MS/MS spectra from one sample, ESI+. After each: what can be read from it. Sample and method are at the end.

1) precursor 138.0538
53.0372 12 "C4H5+ loss of C3H3NO2", 55.9336 29, 56.9637 9, 72.9373 14, 78.0325 43 "C5H4N+ loss of C2H4O2"
79.0378 8, 81.0505 12, 81.9369 72, 82.9365 23, 83.0512 6
92.0203 13, 92.0489 80 "C6H6N+ loss of CH2O2", 93.0565 28, 94.0659 83 "C6H8N+ loss of CO2", 96.0771 33
96.9270 34, 110.0589 7 "C6H8NO+ loss of CO", 138.0546 100 "precursor"
Result: The ion is C7H8NO2+. RT = 18 s

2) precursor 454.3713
89.0593 32 "C4H9O2+", 133.0844 11 "C6H13O3+", 243.2292 30 "C15H31O2+", 283.1684 5, 284.1699 11 "C11H26NO7+"
394.3222 5, 437.3460 100 "C23H49O7+ loss of NH3", 438.3444 33 "C22H48NO7+ loss of CH4", 440.3731 5, 454.3714 86 "precursor"
Result: The ion is C23H52NO7+. RT = 151 s

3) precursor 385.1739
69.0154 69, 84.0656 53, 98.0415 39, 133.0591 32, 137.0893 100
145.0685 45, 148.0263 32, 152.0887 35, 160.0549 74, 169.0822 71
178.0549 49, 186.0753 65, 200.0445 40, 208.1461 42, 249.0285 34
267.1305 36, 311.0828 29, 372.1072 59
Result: Not annotated. RT = 91 s

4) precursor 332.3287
58.0651 48 "C3H8N+", 91.0538 100 "C7H7+", 92.0579 7, 119.0857 10 "C9H11+", 240.2677 4 "C16H34N+ loss of C7H8"
Result: [M]+ of C23H42N: Benzyl-dimethyl-tetradecylammonium, CCCCCCCCCCCCCC[N+](C)(C)Cc1ccccc1, or an isomer much like it. RT = 176 s.
Structure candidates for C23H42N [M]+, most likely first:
0.94 Benzyl-dimethyl-tetradecylammonium, CCCCCCCCCCCCCC[N+](C)(C)Cc1ccccc1
0.06 not listed

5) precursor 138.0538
51.0202 7, 52.0301 60, 53.0374 64 "C4H5+ loss of C3H3NO2", 55.9343 29, 60.9909 7
65.0375 86 "C5H5+ loss of C2H3NO2", 66.0411 53, 67.0397 16, 67.0540 11 "C5H7+ loss of C2HNO2", 68.0509 30 "C4H6N+ loss of C3H2O2"
78.0333 36 "C5H4N+ loss of C2H4O2", 79.0417 67, 80.0478 34 "C5H6N+ loss of C2H2O2", 83.9391 16, 92.0501 100 "C6H6N+ loss of CH2O2"
93.0596 34, 94.0659 50 "C6H8N+ loss of CO2", 95.0699 18
Result: The ion is C7H8NO2+. RT = 16 s

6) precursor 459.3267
57.0687 13 "C4H9+", 111.0808 9 "C7H11O+", 126.0926 9, 241.1363 8, 396.2034 3
459.3274 100 "precursor"
Result: Likely formula C23H48O7 ([M+Na]+, ion C23H48NaO7+). Another ion of the same compound would help confirm this. RT = 151 s

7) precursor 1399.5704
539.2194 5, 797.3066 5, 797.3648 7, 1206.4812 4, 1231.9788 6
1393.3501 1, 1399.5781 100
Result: Unknown. RT = 166 s

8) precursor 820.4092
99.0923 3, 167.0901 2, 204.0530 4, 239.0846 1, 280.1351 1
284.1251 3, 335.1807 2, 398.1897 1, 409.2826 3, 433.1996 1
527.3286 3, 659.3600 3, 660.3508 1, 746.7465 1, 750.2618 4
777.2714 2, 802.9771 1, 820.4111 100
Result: No confident match or formula. RT = 171 s

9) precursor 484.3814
57.0696 9 "C4H9+", 71.0819 6, 89.0580 25 "C4H9O2+", 97.0954 4, 99.1206 5
133.0873 17, 177.1036 5, 185.1856 6, 221.1320 4, 248.1300 8
310.1906 3, 327.2123 5, 423.3264 5 "C22H47O7+ loss of C2H7NO", 467.3564 62 "C24H51O8+ loss of NH3", 468.3640 14
484.3846 100 "precursor"
Result: The ion is C24H54NO8+. RT = 142 s

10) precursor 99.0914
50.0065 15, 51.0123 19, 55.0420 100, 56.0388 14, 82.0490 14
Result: Likely formula C5H10N2 ([M+H]+, ion C5H11N2+). RT = 24 s

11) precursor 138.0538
52.0312 5, 53.0373 4 "C4H5+ loss of C3H3NO2", 55.9332 11, 65.0365 9, 78.0332 21 "C5H4N+ loss of C2H4O2"
81.9357 16, 84.0817 5, 92.0493 34 "C6H6N+ loss of CH2O2", 93.0567 12, 94.0649 51 "C6H8N+ loss of CO2"
95.0655 15, 96.0406 5, 96.0794 19, 96.9198 10, 109.9425 6
110.0608 4 "C6H8NO+ loss of CO", 120.0468 7, 138.0546 100 "precursor"
Result: The ion is C7H8NO2+. RT = 16 s

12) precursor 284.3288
57.0694 26 "C4H9+", 58.0674 19, 60.0798 100 "C3H10N+", 85.0986 5
Result: Likely formula C19H42N ([M]+, ion C19H42N+). RT = 176 s.
Structure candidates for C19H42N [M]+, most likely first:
0.17 cetrimonium, CCCCCCCCCCCCCCCC[N+](C)(C)C
0.83 not listed

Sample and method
Organism: Antarctic bacteria
Acquired on: Agilent QTOF
Preparation in this study: In situ ethyl acetate extraction of 7-day cultures at 15 °C, dried, resuspended in methanol; 1 µL on Zorbax C8 RRHD column, water/acetonitrile gradient, Agilent QTOF MS/MS at 20 eV.
Study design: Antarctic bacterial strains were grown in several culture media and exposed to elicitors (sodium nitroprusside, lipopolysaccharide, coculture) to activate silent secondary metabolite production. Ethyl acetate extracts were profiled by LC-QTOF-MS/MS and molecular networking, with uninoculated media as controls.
Medium: GYA
Treatment: sodium nitroprusside (SNP)
Title: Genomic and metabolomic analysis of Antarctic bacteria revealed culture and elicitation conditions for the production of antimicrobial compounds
Keywords: Metabolome, Antarctic, Bacteria
